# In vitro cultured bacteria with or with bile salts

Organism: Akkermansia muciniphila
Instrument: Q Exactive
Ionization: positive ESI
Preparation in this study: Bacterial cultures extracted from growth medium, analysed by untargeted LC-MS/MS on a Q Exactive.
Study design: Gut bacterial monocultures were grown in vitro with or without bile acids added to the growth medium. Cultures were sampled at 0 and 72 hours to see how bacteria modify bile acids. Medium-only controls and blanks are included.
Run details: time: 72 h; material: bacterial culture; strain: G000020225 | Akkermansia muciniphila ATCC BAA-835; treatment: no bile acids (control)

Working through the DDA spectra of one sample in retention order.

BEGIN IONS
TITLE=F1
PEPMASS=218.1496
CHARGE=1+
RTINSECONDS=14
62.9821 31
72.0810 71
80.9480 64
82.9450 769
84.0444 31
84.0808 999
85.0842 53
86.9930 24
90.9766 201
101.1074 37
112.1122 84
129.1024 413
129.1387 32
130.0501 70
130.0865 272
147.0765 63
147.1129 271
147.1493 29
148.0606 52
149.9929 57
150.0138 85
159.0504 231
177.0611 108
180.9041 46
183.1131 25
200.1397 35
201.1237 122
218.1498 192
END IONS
Fragments: 130.0865 C6H12NO2+, 129.1024 C6H13N2O+, 84.0808 C5H10N+. Ion formula C9H20N3O3+; adduct and structure open. Likely class: Carboxylic acids and derivatives. Estimated probability 0.99.

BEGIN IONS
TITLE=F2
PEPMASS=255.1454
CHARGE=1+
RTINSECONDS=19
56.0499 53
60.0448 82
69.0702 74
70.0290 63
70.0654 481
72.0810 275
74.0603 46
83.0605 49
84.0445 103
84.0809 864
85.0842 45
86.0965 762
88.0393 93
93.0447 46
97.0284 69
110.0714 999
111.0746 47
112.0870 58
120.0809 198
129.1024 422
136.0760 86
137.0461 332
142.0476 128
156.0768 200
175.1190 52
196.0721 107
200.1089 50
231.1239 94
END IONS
Assigned ions: 110.0714 C5H8N3+, 86.0965 C5H12N+, 84.0809 C5H10N+. Ion C11H19N4O3+, likely [M+H]+ of C11H18N4O3; structure open. Likely class: Carboxylic acids and derivatives. Estimated probability 0.99.

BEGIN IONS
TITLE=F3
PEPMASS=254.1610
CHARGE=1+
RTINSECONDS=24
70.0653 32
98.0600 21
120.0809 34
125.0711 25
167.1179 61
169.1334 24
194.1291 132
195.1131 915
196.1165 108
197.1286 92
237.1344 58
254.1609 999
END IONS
Ion formula C11H20N5O2+; adduct and structure open. Likely class: Carboxylic acids and derivatives. Estimated probability 1.00.

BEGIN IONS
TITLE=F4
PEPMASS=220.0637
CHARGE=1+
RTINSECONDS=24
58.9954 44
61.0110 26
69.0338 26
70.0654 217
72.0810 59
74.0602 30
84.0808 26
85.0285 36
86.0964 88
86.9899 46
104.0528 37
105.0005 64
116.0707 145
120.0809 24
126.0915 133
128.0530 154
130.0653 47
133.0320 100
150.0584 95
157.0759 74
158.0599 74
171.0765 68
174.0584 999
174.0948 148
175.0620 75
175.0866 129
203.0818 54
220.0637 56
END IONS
Fragment formulas: 174.0584 C7H12NO2S+, 70.0654 C4H8N+. Ion C8H14NO4S+, likely [M+H]+ of C8H13NO4S; structure open. Likely class: Carboxylic acids and derivatives. Estimated probability 0.89.

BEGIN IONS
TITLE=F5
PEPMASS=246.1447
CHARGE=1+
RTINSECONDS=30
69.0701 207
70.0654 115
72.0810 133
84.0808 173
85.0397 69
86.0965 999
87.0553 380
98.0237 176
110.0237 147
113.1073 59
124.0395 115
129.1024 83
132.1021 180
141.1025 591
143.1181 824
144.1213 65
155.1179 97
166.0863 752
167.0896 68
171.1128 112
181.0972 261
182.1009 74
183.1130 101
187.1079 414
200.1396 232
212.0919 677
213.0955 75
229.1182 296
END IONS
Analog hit: aspartylleucine | CC(C)CC(NC(=O)C(N)CC(=O)O)C(=O)O | [M+H]+ | delta -0.9840 | +HN -O. So [M+H]+ of C10H19N3O4. Probably O replaced by NH (such as acid to amide); the site is not known. The formula is firmer than the structure.

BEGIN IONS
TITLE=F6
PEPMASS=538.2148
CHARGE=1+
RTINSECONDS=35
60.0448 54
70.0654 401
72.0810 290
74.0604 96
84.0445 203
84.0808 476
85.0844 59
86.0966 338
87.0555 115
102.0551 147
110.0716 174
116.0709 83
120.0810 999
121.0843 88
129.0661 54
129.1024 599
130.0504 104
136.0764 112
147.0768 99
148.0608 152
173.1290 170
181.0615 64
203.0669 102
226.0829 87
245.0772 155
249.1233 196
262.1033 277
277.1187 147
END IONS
Ion C23H32N5O10+, likely [M+H]+ of C23H31N5O10; structure open. Likely class: Polypeptides. Estimated probability 0.91.
Ranked candidates for C23H31N5O10 [M+H]+: NC(=O)CC(NC(=O)C(CCC(=O)O)NC(=O)C(N)Cc1ccccc1)C(=O)NC(CCC(=O)O)C(=O)O (in silico), p=0.22; none of these, p=0.78

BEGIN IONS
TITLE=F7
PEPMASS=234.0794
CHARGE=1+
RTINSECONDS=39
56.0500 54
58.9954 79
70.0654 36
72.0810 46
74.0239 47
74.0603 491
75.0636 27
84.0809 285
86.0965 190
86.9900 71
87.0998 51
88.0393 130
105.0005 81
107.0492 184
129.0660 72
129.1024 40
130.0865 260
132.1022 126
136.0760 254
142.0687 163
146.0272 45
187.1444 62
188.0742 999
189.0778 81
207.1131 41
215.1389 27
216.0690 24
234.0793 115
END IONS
Peaks explained: 188.0742 C8H14NO2S+, 130.0865 C6H12NO2+, 84.0809 C5H10N+, 74.0603 C3H8NO+. Ion C9H16NO4S+, likely [M+H]+ of C9H15NO4S; structure open. Likely class: Carboxylic acids and derivatives. Estimated probability 0.98.

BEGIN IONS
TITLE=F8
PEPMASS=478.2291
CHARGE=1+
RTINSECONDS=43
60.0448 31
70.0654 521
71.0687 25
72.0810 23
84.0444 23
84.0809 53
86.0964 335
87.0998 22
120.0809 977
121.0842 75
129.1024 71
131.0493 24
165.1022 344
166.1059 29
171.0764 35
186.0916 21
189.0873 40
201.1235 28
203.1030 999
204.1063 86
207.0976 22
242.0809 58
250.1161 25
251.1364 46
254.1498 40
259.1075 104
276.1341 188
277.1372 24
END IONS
Ion C22H32N5O7+, likely [M+H]+ of C22H31N5O7; structure open. Likely class: Polypeptides. Estimated probability 0.96.
Ranked candidates for C22H31N5O7 [M+H]+: NC(=O)CCC(NC(=O)C(N)Cc1ccccc1)C(=O)N1CCCC1C(=O)NC(CO)C(=O)O (in silico), p=0.21; none of these, p=0.79

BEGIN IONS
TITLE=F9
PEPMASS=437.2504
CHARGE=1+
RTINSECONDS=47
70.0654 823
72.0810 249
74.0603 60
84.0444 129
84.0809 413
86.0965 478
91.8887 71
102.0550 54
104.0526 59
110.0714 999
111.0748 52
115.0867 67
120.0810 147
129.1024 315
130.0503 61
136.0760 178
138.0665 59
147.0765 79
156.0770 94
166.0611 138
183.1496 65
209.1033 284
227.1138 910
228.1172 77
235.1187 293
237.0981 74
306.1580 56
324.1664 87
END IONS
Assigned ions: 227.1138 C9H15N4O3+, 110.0714 C5H8N3+, 86.0965 C5H12N+, 70.0654 C4H8N+. Ion C20H33N6O5+, likely [M+H]+ of C20H32N6O5; structure open. Likely class: Polypeptides. Estimated probability 0.99.
Ranked candidates for C20H32N6O5 [M+H]+: CC(C)CC(N)C(=O)N1CCCC1C(=O)NC(Cc1cnc[nH]1)C(=O)NC(C)C(=O)O (in silico), p=0.07; CCC(C)C(N)C(=O)N1CCCC1C(=O)NC(Cc1cnc[nH]1)C(=O)NC(C)C(=O)O (in silico), p=0.06; none of these, p=0.87

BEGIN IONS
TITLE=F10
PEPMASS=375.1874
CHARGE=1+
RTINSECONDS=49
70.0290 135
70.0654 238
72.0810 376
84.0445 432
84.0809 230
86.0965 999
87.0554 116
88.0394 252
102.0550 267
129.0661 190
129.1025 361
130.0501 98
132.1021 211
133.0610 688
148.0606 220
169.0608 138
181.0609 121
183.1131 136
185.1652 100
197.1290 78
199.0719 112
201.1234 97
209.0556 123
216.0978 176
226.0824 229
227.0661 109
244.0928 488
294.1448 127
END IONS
Ion C15H27N4O7+, likely [M+H]+ of C15H26N4O7; structure open. Estimated probability 0.96.

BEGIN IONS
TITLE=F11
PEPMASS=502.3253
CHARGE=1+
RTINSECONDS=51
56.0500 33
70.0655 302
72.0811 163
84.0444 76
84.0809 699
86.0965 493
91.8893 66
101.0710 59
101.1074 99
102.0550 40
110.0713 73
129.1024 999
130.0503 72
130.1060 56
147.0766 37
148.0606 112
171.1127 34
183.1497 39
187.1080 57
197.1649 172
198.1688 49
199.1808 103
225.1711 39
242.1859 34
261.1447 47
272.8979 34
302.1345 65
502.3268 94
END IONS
Ion C23H44N5O7+, likely [M+H]+ of C23H43N5O7; structure open. Estimated probability 0.94.

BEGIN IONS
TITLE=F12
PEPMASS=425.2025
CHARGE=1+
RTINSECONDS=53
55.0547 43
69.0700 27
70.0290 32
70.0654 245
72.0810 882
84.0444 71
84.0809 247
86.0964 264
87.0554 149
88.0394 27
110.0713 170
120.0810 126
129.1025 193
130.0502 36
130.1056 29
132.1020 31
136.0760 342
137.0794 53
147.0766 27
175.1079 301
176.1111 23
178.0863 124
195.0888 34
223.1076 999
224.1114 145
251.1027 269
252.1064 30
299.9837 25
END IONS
Ion C19H29N4O7+, likely [M+H]+ of C19H28N4O7; structure open. Likely class: Polypeptides. Estimated probability 0.98.
Ranked candidates for C19H28N4O7 [M+H]+: CC(C)C(NC(=O)C(Cc1ccc(O)cc1)NC(=O)C(N)CO)C(=O)NCC(=O)O (in silico), p=0.20; none of these, p=0.80

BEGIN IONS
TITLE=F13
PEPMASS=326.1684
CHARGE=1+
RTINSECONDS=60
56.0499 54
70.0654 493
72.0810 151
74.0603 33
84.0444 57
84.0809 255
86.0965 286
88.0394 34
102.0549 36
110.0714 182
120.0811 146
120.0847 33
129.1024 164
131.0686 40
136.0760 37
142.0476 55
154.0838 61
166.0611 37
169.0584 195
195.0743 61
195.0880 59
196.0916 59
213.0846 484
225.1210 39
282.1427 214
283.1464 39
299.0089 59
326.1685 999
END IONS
Fragments: 282.1427 C11H21N3NaO4+, 213.0846 C7H14N2NaO4+, 169.0584 C5H10N2NaO3+, 86.0965 C5H12N+, 84.0809 C5H10N+, 70.0654 C4H8N+. Ion C13H25N3NaO5+, likely [M+Na]+ of C13H25N3O5; structure open. Estimated probability 0.94.

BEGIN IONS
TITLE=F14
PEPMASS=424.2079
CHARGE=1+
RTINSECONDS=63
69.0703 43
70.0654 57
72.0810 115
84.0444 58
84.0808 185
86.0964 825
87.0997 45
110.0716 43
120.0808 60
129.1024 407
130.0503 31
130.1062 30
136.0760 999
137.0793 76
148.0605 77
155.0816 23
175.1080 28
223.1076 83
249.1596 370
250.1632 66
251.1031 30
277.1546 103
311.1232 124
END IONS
Ion C20H30N3O7+, likely [M+H]+ of C20H29N3O7; structure open. Likely class: Polypeptides. Estimated probability 1.00.
Ranked candidates for C20H29N3O7 [M+H]+: Ile-Tyr-Glu, CCC(C)C(N)C(=O)NC(Cc1ccc(O)cc1)C(=O)NC(CCC(=O)O)C(=O)O, p=0.43; Leu-Tyr-Glu, CC(C)CC(N)C(=O)NC(Cc1ccc(O)cc1)C(=O)NC(CCC(=O)O)C(=O)O, p=0.07; none of these, p=0.50

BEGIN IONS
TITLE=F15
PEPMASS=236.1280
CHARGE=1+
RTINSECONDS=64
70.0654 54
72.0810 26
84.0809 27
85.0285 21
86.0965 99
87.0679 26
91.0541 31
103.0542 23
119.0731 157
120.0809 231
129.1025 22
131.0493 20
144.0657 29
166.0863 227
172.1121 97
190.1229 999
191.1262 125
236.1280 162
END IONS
Ion C13H18NO3+, likely [M+H]+ of C13H17NO3; structure open. Likely class: Carboxylic acids and derivatives. Estimated probability 0.97.
Ranked candidates for C13H17NO3 [M+H]+: 2-(2-methylpropanoylamino)-3-phenylpropanoic acid, CC(C)C(=O)NC(Cc1ccccc1)C(=O)O, p=0.08; CC(=O)C(C)NC(Cc1ccccc1)C(=O)O (in silico), p=0.06; Phe-C4:0, CCCC(=O)NC(Cc1ccccc1)C(=O)O, p=0.05; none of these, p=0.81

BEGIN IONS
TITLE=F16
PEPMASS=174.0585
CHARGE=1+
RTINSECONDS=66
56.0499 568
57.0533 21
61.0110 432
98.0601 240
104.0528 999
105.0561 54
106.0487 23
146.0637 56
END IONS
Fragments: 104.0528 C4H10NS+, 56.0499 C3H6N+. Neutral formula C7H13NO3S ([M+H-H2O]+); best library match N-acetyl-dl-methionine, SMILES CSCCC(NC(C)=O)C(=O)O. Class: Organic acids and derivatives / Carboxylic acids and derivatives.

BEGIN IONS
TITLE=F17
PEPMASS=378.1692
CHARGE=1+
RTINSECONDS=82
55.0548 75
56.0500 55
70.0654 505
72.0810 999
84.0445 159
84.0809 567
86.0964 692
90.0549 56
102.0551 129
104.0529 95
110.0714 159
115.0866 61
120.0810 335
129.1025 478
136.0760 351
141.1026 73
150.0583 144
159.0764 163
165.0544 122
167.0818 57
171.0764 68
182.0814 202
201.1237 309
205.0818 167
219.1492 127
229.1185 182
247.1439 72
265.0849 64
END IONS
Ion C15H28N3O6S+, likely [M+H]+ of C15H27N3O6S; structure open. Estimated probability 0.95.
Ranked candidates for C15H27N3O6S [M+H]+: Val-Glu-Met, CSCCC(NC(=O)C(CCC(=O)O)NC(=O)C(N)C(C)C)C(=O)O, p=0.50; none of these, p=0.50

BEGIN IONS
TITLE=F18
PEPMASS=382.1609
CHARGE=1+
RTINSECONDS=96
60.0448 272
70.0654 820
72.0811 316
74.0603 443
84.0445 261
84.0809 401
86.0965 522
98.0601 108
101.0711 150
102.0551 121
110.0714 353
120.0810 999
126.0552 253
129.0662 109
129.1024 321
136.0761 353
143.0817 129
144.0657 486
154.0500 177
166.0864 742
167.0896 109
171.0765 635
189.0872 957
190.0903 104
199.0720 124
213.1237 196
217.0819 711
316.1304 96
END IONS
Ion C17H24N3O7+, likely [M+H]+ of C17H23N3O7; structure open. Estimated probability 0.95.
Ranked candidates for C17H23N3O7 [M+H]+: Asp-Thr-Phe, CC(O)C(NC(=O)C(N)CC(=O)O)C(=O)NC(Cc1ccccc1)C(=O)O, p=0.09; Ser-Glu-Phe, NC(CO)C(=O)NC(CCC(=O)O)C(=O)NC(Cc1ccccc1)C(=O)O, p=0.07; Glu-Ser-Phe, NC(CCC(=O)O)C(=O)NC(CO)C(=O)NC(Cc1ccccc1)C(=O)O, p=0.04; none of these, p=0.80

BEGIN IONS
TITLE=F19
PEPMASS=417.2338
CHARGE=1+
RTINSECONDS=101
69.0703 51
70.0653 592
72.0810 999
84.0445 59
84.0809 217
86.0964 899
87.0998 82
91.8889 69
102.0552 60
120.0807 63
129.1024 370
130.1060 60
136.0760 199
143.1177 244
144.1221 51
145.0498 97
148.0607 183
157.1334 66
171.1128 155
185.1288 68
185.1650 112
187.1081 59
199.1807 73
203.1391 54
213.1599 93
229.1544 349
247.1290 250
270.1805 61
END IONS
Fragments: 86.0964 C5H12N+, 72.0810 C4H10N+, 70.0653 C4H8N+. Ion C18H33N4O7+, likely [M+H]+ of C18H32N4O7; structure open. Estimated probability 0.95.

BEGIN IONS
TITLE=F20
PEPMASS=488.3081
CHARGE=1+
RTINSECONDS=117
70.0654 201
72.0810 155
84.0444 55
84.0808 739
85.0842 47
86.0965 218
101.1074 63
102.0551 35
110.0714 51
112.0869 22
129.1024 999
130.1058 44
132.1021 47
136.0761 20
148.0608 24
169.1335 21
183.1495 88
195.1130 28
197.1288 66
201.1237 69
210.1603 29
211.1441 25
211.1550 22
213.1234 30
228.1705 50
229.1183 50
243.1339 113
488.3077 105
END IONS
Ion formula C22H42N5O7+; adduct and structure open. Estimated probability 0.98.

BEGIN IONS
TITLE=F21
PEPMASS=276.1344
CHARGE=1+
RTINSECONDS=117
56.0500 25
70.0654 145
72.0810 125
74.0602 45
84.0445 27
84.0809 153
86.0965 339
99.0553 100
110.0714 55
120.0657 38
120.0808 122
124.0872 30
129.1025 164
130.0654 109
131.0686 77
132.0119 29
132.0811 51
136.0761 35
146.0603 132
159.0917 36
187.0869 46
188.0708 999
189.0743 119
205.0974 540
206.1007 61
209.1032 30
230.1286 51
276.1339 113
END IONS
Ion formula C14H18N3O3+; adduct and structure open. Likely class: Carboxylic acids and derivatives. Estimated probability 1.00.

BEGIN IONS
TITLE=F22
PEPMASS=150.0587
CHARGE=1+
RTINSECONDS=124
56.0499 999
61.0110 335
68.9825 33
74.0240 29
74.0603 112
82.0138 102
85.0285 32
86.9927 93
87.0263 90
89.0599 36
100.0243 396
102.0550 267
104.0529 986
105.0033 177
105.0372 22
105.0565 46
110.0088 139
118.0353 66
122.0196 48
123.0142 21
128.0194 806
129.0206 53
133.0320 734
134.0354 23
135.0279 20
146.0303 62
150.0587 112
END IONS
Ion formula C5H12NO2S+; adduct and structure open. Likely class: Carboxylic acids and derivatives. Possibly formed in the source. Estimated probability 1.00.
